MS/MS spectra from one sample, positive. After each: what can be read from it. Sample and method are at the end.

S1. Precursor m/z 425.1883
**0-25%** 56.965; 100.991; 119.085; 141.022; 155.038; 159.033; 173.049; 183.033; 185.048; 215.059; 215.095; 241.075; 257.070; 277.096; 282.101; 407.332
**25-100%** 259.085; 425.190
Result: Unassigned. Elutes at 6.2 min.

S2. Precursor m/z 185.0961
**0-25%** 56.965; 84.960; 107.049 [C7H7O+ (C6H6 lost)]; 129.070 [C10H9+ (C3H4O lost)]; 131.049 [C9H7O+ (C4H6 lost)]; 142.078 [C11H10+•]; 143.086 [C11H11+ (C2H2O lost)]; 144.057 [C10H8O+•]; 145.065 [C10H9O+ (C3H4 lost)]; 152.062; 153.039; 157.101 [C12H13+ (CO lost)]; 162.044; 165.070; 167.085 [C13H11+ (H2O lost)]; 170.073 [C12H10O+•]
**25-100%** 157.065 [C11H9O+ (C2H4 lost)]; 185.096 [C13H13O+ (precursor)]
Result: Composition C13H13O+; not identified further. Estimated probability 1.00. Elutes at 5.8 min.

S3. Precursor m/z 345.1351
**0-25%** 74.902; 170.060 [C11H8NO+]; 174.067 [C9H8N3O+]; 202.060 [C10H8N3O2+]; 296.349
**25-100%** 130.065 [C9H8N+ indolylmethyl (quinolinium)]; 214.061 [C11H8N3O2+ (piece *C1C(=O)NCc2nc3ccccc3c(=O)n21)]; 216.077 [C11H10N3O2+ (piece *C1C(=O)NCc2nc3ccccc3c(=O)n21)]; 345.134 [C20H17N4O2+ (precursor)]
Result: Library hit: Glyantrypine; C20H16N4O2; [M+H]+; O=C1NCc2nc3ccccc3c(=O)n2C1Cc1c[nH]c2ccccc12. Belongs to Organoheterocyclic compounds / Diazanaphthalenes. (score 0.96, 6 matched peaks). Elutes at 4.2 min.

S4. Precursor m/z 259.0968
**0-25%** 53.039 [C4H5+]; 123.044 [C7H7O2+]; 137.060 [C8H9O2+]; 177.054 [C10H9O3+ (C5H6O lost)]; 181.065 [C13H9O+ (C2H6O3 lost)]; 198.067 [C13H10O2+•]; 199.075 [C13H11O2+ (C2H4O2 lost)]; 206.196; 227.070 [C14H11O3+ (CH4O lost)]; 231.103 [C14H15O3+ (CO lost)]; 233.013; 244.075; 251.023; 254.226
**25-100%** 109.028 [C6H5O2+]; 213.091 [C14H13O2+ (CH2O2 lost)]; 241.086 [C15H13O3+ (H2O lost)]; 259.097 [C15H15O4+ (precursor)]
Result: C15H15O4+; most likely C15H14O4 as [M+H]+. No structure assigned. Estimated probability 0.92. Elutes at 3.6 min.

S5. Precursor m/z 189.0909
**0-25%** 91.054; 105.070 [C8H9+ (C4H4O2 lost)]; 107.049 [C7H7O+ (C5H6O lost)]; 119.049 [C8H7O+ (C4H6O lost)]; 132.057; 133.065 [C9H9O+ (C3H4O lost)]; 133.101 [C10H13+ (C2O2 lost)]; 145.065 [C10H9O+ (C2H4O lost)]; 146.073; 147.080 [C10H11O+ (C2H2O lost)]; 161.060 [C10H9O2+ (C2H4 lost)]; 171.080 [C12H11O+ (H2O lost)]
**25-100%** 147.044 [C9H7O2+ (C3H6 lost)]; 161.096 [C11H13O+ (CO lost)]; 189.091 [C12H13O2+ (precursor)]
Result: Composition C12H13O2+; not identified further. Estimated probability 1.00. Elutes at 5.8 min.

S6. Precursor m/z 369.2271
**0-25%** 67.055 [C5H7+]; 69.034 [C4H5O+]; 69.070 [C5H9+]; 71.049; 75.044; 83.086 [C6H11+]; 97.065 [C6H9O+]; 107.086 [C8H11+]; 125.060 [C7H9O2+]; 125.096 [C8H13O+]; 139.112 [C9H15O+]; 149.096 [C10H13O+]
**25-100%** 93.070 [C7H9+]; 111.080 [C7H11O+]; 121.101 [C9H13+]; 143.070 [C7H11O3+]; 167.107 [C10H15O2+]; 185.117 [C10H17O3+]
Result: Composition C20H33O6+; not identified further. Likely class: Carboxylic acids and derivatives. Estimated probability 0.99. Elutes at 6.1 min.

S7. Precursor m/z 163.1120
**0-25%** 102.970; 120.981; 163.112 [C11H15O+ (precursor)]
**25-100%** 84.960; 107.049 [C7H7O+ (C4H8 lost)]; 135.080 [C9H11O+ (C2H4 lost)]
Result: Composition C11H15O+; not identified further. Estimated probability 0.99. Elutes at 5.0 min.

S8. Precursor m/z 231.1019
**0-25%** 83.049 [C5H7O+]; 145.065 [C10H9O+ (C4H6O2 lost)]; 147.044 [C9H7O2+ (C5H8O lost)]; 157.065 [C11H9O+ (C3H6O2 lost)]; 157.101; 161.060; 161.096 [C11H13O+ (C3H2O2 lost)]; 167.085 [C13H11+ (CH2O2 + H2O lost)]; 170.073; 183.080; 189.091 [C12H13O2+ (C2H2O lost)]; 198.068; 231.102 [C14H15O3+ (precursor)]
**25-100%** 171.080 [C12H11O+ (C2H4O2 lost)]; 173.060 [C11H9O2+ (C3H6O lost)]; 185.096 [C13H13O+ (CH2O2 lost)]; 195.080 [C14H11O+ (2 H2O lost)]; 213.091 [C14H13O2+ (H2O lost)]
Result: Composition C14H15O3+; not identified further. Estimated probability 0.99. Elutes at 5.7 min.

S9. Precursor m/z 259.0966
**0-25%** 81.034 [C5H5O+]; 83.049 [C5H7O+]; 91.054 [C7H7+]; 105.034 [C7H5O+]; 139.039 [C7H7O3+]; 143.086 [C11H11+]; 147.044 [C9H7O2+]; 155.085 [C12H11+]; 171.080 [C12H11O+ (C3H4O3 lost)]; 181.065 [C13H9O+ (C2H6O3 lost)]; 183.080 [C13H11O+ (C2H4O3 lost)]; 199.076 [C13H11O2+ (C2H4O2 lost)]; 200.083 [C13H12O2+•]; 203.106 [C13H15O2+ (C2O2 lost)]; 213.091 [C14H13O2+ (CH2O2 lost)]; 231.102 [C14H15O3+ (CO lost)]
**25-100%** 191.070 [C11H11O3+ (C4H4O lost)]; 259.096 [C15H15O4+ (precursor)]
Result: Composition C15H15O4+; not identified further. Estimated probability 1.00. Elutes at 5.1 min.

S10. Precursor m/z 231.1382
**0-25%** 69.070; 105.070; 133.065 [C9H9O+ (C6H10O lost)]; 145.101 [C11H13+ (C4H6O2 lost)]; 157.065 [C11H9O+ (C4H10O lost)]; 161.060 [C10H9O2+ (C5H10 lost)]; 161.096 [C11H13O+ (C4H6O lost)]; 171.080 [C12H11O+ (C3H8O lost)]; 173.060 [C11H9O2+ (C4H10 lost)]; 185.096 [C13H13O+ (C2H6O lost)]; 185.132 [C14H17+ (CH2O2 lost)]; 195.080; 213.124
**25-100%** 175.075 [C11H11O2+ (C4H8 lost)]; 179.070; 189.091 [C12H13O2+ (C3H6 lost)]; 213.091; 231.138 [C15H19O2+ (precursor)]
Result: Composition C15H19O2+; not identified further. Estimated probability 1.00. Elutes at 6.0 min.

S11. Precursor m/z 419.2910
**0-25%** 60.045; 96.044 [C5H6NO+]; 107.085 [C8H11+]; 119.085 [C9H11+]; 135.117 [C10H15+]; 140.107 [C8H14NO+]; 161.132 [C12H17+]; 166.086 [C9H12NO2+]; 182.118 [C10H16NO2+]; 209.132; 238.180; 348.233 [C24H30NO+ (H9NO3 lost)]; 366.244 [C24H32NO2+ (2 H2O + NH3 lost)]; 384.253 [C24H34NO3+ (H2O + NH3 lost)]; 401.281 [C24H37N2O3+ (H2O lost)]; 419.290 [C24H39N2O4+ (precursor)]
**25-100%** 138.091 [C8H12NO+]; 206.118 [C12H16NO2+]
Result: Level 3: related to the [M+H]+ ion of a known compound, CC1=CC2C=C(C)C(C)C3C(CC(C)C)NC(=O)C23C(=O)CC(O)C(O)C(O)CC1, with +HN -O (-0.9840 Da). Ion C24H39N2O4+, neutral C24H38N2O4. Likely change: O replaced by NH (such as acid to amide). The formula is firmer than the structure. Elutes at 5.3 min.

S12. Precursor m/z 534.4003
**0-25%** 69.034; 70.065 [C4H8N+]; 81.070; 85.029 [C4H5O2+]; 95.086; 97.029; 109.101; 127.039; 292.300; 318.315; 516.390 [C28H54NO7+ (H2O lost)]
**25-100%** 336.326 [C22H42NO+]; 354.337 [C22H44NO2+]
Result: C28H56NO8+; most likely C28H55NO8 as [M+H]+. No structure assigned. Estimated probability 0.98. Elutes at 6.4 min.

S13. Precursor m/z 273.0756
**0-25%** 108.933; 199.076 [C13H11O2+ (C2H2O3 lost)]; 203.070; 213.054 [C13H9O3+ (C2H4O2 lost)]; 217.086 [C13H13O3+ (C2O2 lost)]; 231.065 [C13H11O4+ (C2H2O lost)]; 245.081 [C14H13O4+ (CO lost)]; 258.053
**25-100%** 227.071 [C14H11O3+ (CH2O2 lost)]; 255.065 [C15H11O4+ (H2O lost)]; 273.076 [C15H13O5+ (precursor)]
Result: C15H13O5+; most likely C15H12O5 as [M+H]+. No structure assigned. Estimated probability 0.92. Elutes at 3.8 min.
Candidates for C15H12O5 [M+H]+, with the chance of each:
- 9% Toralactone, COc1cc(O)c2c(O)c3c(=O)oc(C)cc3cc2c1
- 4% CC1=Cc2cc3c(c(O)c2C(C)O1)C(=O)C=C(O)C3=O
- 3% alternariol monomethyl ether, COc1cc(O)c2c(=O)oc3cc(O)cc(C)c3c2c1
- 84% other

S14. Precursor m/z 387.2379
**0-25%** 67.055 [C5H7+]; 69.034 [C4H5O+]; 81.070 [C6H9+]; 83.049 [C5H7O+]; 83.086 [C6H11+]; 97.065 [C6H9O+]; 107.085 [C8H11+]; 125.060 [C7H9O2+]; 125.096 [C8H13O+]; 129.055 [C6H9O3+]; 149.096 [C10H13O+]; 203.128 [C10H19O4+]
**25-100%** 93.070 [C7H9+]; 111.080 [C7H11O+]; 121.101 [C9H13+]; 143.070 [C7H11O3+ (piece *C1CCC(C(C)C(=O)O)O1)]; 167.107 [C10H15O2+]; 185.117 [C10H17O3+]
Result: [M+H]+ of 2-[5-[2-[2-[5-(2-hydroxypropyl)oxolan-2-yl]propanoyloxy]propyl]oxolan-2-yl]propanoic acid (C20H34O7); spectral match. CC(O)CC1CCC(C(C)C(=O)OC(C)CC2CCC(C(C)C(=O)O)O2)O1. Belongs to Organic acids and derivatives > Carboxylic acids and derivatives. Elutes at 6.1 min.

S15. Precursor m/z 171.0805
**0-25%** 55.018 [C3H3O+]; 115.054 [C9H7+ (C3H4O lost)]; 128.062 [C10H8+•]; 129.070 [C10H9+ (C2H2O lost)]; 141.070 [C11H9+ (CH2O lost)]; 143.086 [C11H11+ (CO lost)]; 145.065 [C10H9O+ (C2H2 lost)]; 152.062 [C12H8+•]; 153.070 [C12H9+ (H2O lost)]; 155.060
**25-100%** 171.080 [C12H11O+ (precursor)]
Result: Composition C12H11O+; not identified further. Estimated probability 1.00. Elutes at 5.8 min.

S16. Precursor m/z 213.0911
**0-25%** 55.018 [C3H3O+]; 107.049; 129.070; 143.085; 144.057; 152.062; 157.065 [C11H9O+ (C3H4O lost)]; 157.101 [C12H13+ (C2O2 lost)]; 167.085 [C13H11+ (CH2O2 lost)]; 169.064; 170.072; 177.070; 183.080 [C13H11O+ (CH2O lost)]; 198.067
**25-100%** 171.080 [C12H11O+ (C2H2O lost)]; 185.096 [C13H13O+ (CO lost)]; 195.080 [C14H11O+ (H2O lost)]; 213.091 [C14H13O2+ (precursor)]
Result: Composition C14H13O2+; not identified further. Estimated probability 1.00. Elutes at 5.8 min.

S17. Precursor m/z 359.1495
**0-25%** 103.054 [C8H7+]; 137.023 [C7H5O3+]; 145.065 [C10H9O+]; 147.044 [C9H7O2+]; 147.081 [C10H11O+]; 169.050 [C8H9O4+]; 173.060 [C11H9O2+]; 179.070 [C10H11O3+]; 187.075 [C12H11O2+]; 193.049 [C10H9O4+]; 201.092 [C13H13O2+]; 359.149 [C20H23O6+ (precursor)]
**25-100%** 123.044 [C7H7O2+]; 131.049 [C9H7O+]; 149.060 [C9H9O2+]; 153.055 [C8H9O3+]; 193.086 [C11H13O3+]; 205.086 [C12H13O3+]
Result: Composition C20H23O6+; not identified further. Estimated probability 0.99. Elutes at 4.6 min.

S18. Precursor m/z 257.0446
**0-25%** 115.139; 128.136; 140.068; 187.039 [C11H7O3+ (C3H2O2 lost)]; 201.053
**25-100%** 229.050 [C13H9O4+ (CO lost)]; 257.044 [C14H9O5+ (precursor)]
Result: Composition C14H9O5+; not identified further. Estimated probability 0.96. Elutes at 6.5 min.

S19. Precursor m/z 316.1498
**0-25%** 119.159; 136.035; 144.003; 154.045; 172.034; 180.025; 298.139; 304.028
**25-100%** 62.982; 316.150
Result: Not annotated. Elutes at 6.3 min.

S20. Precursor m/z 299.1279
**0-25%** 91.054 [C7H7+]; 93.070 [C7H9+]; 105.070 [C8H9+]; 115.054 [C9H7+]; 121.065 [C8H9O+]; 131.086 [C10H11+]; 146.073 [C10H10O+•]; 159.080 [C11H11O+]; 187.075 [C12H11O2+]; 271.133 [C17H19O3+ (CO lost)]
**25-100%** 83.049 [C5H7O+]; 95.049 [C6H7O+]; 117.070 [C9H9+]; 139.039 [C7H7O3+]; 145.065 [C10H9O+]; 191.070 [C11H11O3+]; 217.086 [C13H13O3+ (C5H6O lost)]; 299.128 [C18H19O4+ (precursor)]
Result: Composition C18H19O4+; not identified further. Likely class: Pyrans. Estimated probability 0.99. Elutes at 5.1 min.

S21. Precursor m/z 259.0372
**0-25%** 137.060; 177.055; 178.062; 195.021; 198.008; 259.037 [C11H12ClO5+ (precursor)]
**25-100%** 213.031 [C10H10ClO3+ (CH2O2 lost)]; 241.026 [C11H10ClO4+ (H2O lost)]
Result: C11H12ClO5+; most likely C11H11ClO5 as [M+H]+. No structure assigned. Likely class: Benzopyrans. Estimated probability 1.00. Elutes at 4.3 min.
Candidates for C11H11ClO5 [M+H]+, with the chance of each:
- 6% COc1cc2c(c(O)c1Cl)C(=O)OC(C)C2O
- 5% 5-chloro-4-hydroxy-6-methoxymellein, COc1cc(O)c2c(c1Cl)C(O)C(C)OC2=O
- 89% other

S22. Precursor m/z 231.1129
**0-25%** 91.054 [C7H7+]; 112.063; 132.080; 144.081 [C10H10N+ (C3H5NO2 lost)]; 162.091; 188.094 [C11H12N2O+•]
**25-100%** 134.096 [C9H12N+ (C4H3NO2 lost)]; 172.076 [C11H10NO+ (C2H5NO lost)]; 175.123 [C11H15N2+ (C2O2 lost)]; 203.118 [C12H15N2O+ (CO lost)]; 231.113 [C13H15N2O2+ (precursor)]
Result: Composition C13H15N2O2+; not identified further. Estimated probability 0.94. Elutes at 4.0 min.

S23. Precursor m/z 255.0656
**0-25%** 181.065 [C13H9O+ (C2H2O3 lost)]; 209.060 [C14H9O2+ (CH2O2 lost)]; 212.047
**25-100%** 240.042 [C14H8O4+•]; 255.065 [C15H11O4+ (precursor)]
Result: Composition C15H11O4+; not identified further. Estimated probability 1.00. Elutes at 5.5 min.

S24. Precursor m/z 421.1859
**0-25%** 83.049 [C5H7O+]; 89.060 [C4H9O2+]; 111.080 [C7H11O+]; 175.075 [C11H11O2+]; 193.086 [C11H13O3+]; 215.071 [C13H11O3+]; 219.066 [C12H11O4+]; 219.103; 233.081 [C13H13O4+]; 235.094; 251.090; 275.091 [C15H15O5+]; 313.106
**25-100%** 139.039 [C7H7O3+]; 191.071 [C11H11O3+]; 205.086 [C12H13O3+]; 315.122 [C18H19O5+]; 421.186 [C22H29O8+ (precursor)]
Result: C22H29O8+; most likely C22H28O8 as [M+H]+. No structure assigned. Likely class: Furofurans. Estimated probability 0.99. Elutes at 3.9 min.
Candidates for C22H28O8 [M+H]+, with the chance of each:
- 30% Asteltoxin D, COc1cc(=O)oc(C=CC=CC2OC3C(OC4OC(C)C(C)(O)C43C)C2O)c1C
- 7% COc1cc(=O)oc(C=CC=CC2OC2C2OC3OC(C)C(C)(O)C3(C)C2O)c1C (in silico)
- 63% other

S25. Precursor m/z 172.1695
**0-25%** 55.055 [C4H7+]; 56.050 [C3H6N+]; 57.034 [C3H5O+]; 58.066 [C3H8N+]; 67.055 [C5H7+]; 69.070 [C5H9+]; 70.065 [C4H8N+]; 71.049 [C4H7O+]; 83.086 [C6H11+ (C4H11NO lost)]; 84.081 [C5H10N+ (C5H12O lost)]; 97.101 [C7H13+ (C3H9NO lost)]; 102.091 [C5H12NO+ (C5H10 lost)]; 137.133 [C10H17+ (H2O + NH3 lost)]; 148.978
**25-100%** 81.070 [C6H9+ (C4H13NO lost)]; 95.086 [C7H11+ (C3H11NO lost)]; 154.159 [C10H20N+ (H2O lost)]; 172.170 [C10H22NO+ (precursor)]
Result: Composition C10H22NO+; not identified further. Estimated probability 1.00. Elutes at 6.3 min.

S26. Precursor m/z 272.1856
**0-25%** 55.055 [C4H7+]; 57.034 [C3H5O+]; 67.055 [C5H7+]; 69.070 [C5H9+]; 83.086 [C6H11+]; 85.065 [C5H9O+]; 97.101 [C7H13+]; 100.039 [C4H6NO2+]; 101.023 [C4H5O3+ (piece *C(=O)CCC(=O)O)]; 137.132 [C10H17+]; 154.159 [C10H20N+]; 155.143 [C10H19O+ (piece *C(C)C(=O)CCCCCCC)]; 236.164 [C14H22NO2+ (2 H2O lost)]; 272.186 [C14H26NO4+ (precursor)]
**25-100%** 81.070 [C6H9+]; 95.086 [C7H11+]; 172.170 [C10H22NO+ (piece *NC(C)C(=O)CCCCCCC)]; 254.175 [C14H24NO3+ (H2O lost)]
Result: 4-oxo-4-(3-oxodecan-2-ylamino)butanoic acid, C14H25NO4, [M+H]+, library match (level 2). SMILES CCCCCCCC(=O)C(C)NC(=O)CCC(=O)O. Class: Lipids and lipid-like molecules / Fatty Acyls. Elutes at 6.3 min.

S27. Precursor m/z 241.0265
**0-25%** 84.960; 162.974; 177.055 [C10H9O3+ (CHClO lost)]; 178.062 [C10H10O3+•]; 180.984; 195.021 [C10H8ClO2+ (CH2O2 lost)]; 198.008 [C9H7ClO3+•]
**25-100%** 213.031 [C10H10ClO3+ (CO lost)]; 241.026 [C11H10ClO4+ (precursor)]
Result: Composition C11H10ClO4+; not identified further. Estimated probability 0.96. Elutes at 4.3 min.

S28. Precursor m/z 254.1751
**0-25%** 55.055 [C4H7+]; 57.070 [C4H9+]; 67.055 [C5H7+]; 69.070 [C5H9+]; 71.049 [C4H7O+]; 83.086 [C6H11+]; 97.101 [C7H13+]; 154.159 [C10H20N+]; 155.143 [C10H19O+ (C4H5NO2 lost)]; 208.169 [C13H22NO+ (CH2O2 lost)]
**25-100%** 57.034 [C3H5O+]; 81.070 [C6H9+]; 85.065 [C5H9O+]; 95.086 [C7H11+]; 100.039 [C4H6NO2+]; 137.132 [C10H17+]; 236.164 [C14H22NO2+ (H2O lost)]; 254.175 [C14H24NO3+ (precursor)]
Result: Composition C14H24NO3+; not identified further. Likely class: Fatty Acyls. Estimated probability 0.98. May be an in-source fragment of S26. Elutes at 6.3 min.

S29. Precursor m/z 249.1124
**0-25%** 83.049; 124.134; 133.064; 145.065 [C10H9O+]; 149.060; 157.065; 161.060; 161.096 [C11H13O+ (C3H4O3 lost)]; 167.086; 189.091 [C12H13O2+ (C2H4O2 lost)]; 198.068; 205.869
**25-100%** 171.080 [C12H11O+ (C2H6O3 lost)]; 173.060 [C11H9O2+ (C3H8O2 lost)]; 185.096 [C13H13O+ (CH2O2 + H2O lost)]; 195.081 [C14H11O+ (3 H2O lost)]; 213.091 [C14H13O2+ (2 H2O lost)]; 231.102 [C14H15O3+ (H2O lost)]
Result: C14H17O4+; most likely C14H16O4 as [M+H]+. No structure assigned. Likely class: Benzopyrans. Estimated probability 0.98. Elutes at 5.7 min.
Candidates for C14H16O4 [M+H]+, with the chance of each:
- 30% 8-hydroxy-3-(4-oxopentyl)-3,4-dihydroisochromen-1-one, CC(=O)CCCC1Cc2cccc(O)c2C(=O)O1
- 70% other

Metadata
Acquired on: Q Exactive
Preparation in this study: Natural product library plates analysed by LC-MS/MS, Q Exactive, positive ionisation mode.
Study design: A library of natural product samples arranged in multi-well plates was profiled by LC-MS/MS in positive mode on a Q Exactive for GNPS spectral library building. No treatment comparison is designed.
Sample metadata: method: Q Exactive, positive mode; material: natural product library plate
Dataset: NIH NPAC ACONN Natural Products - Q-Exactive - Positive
Tags: Natural Products
MassIVE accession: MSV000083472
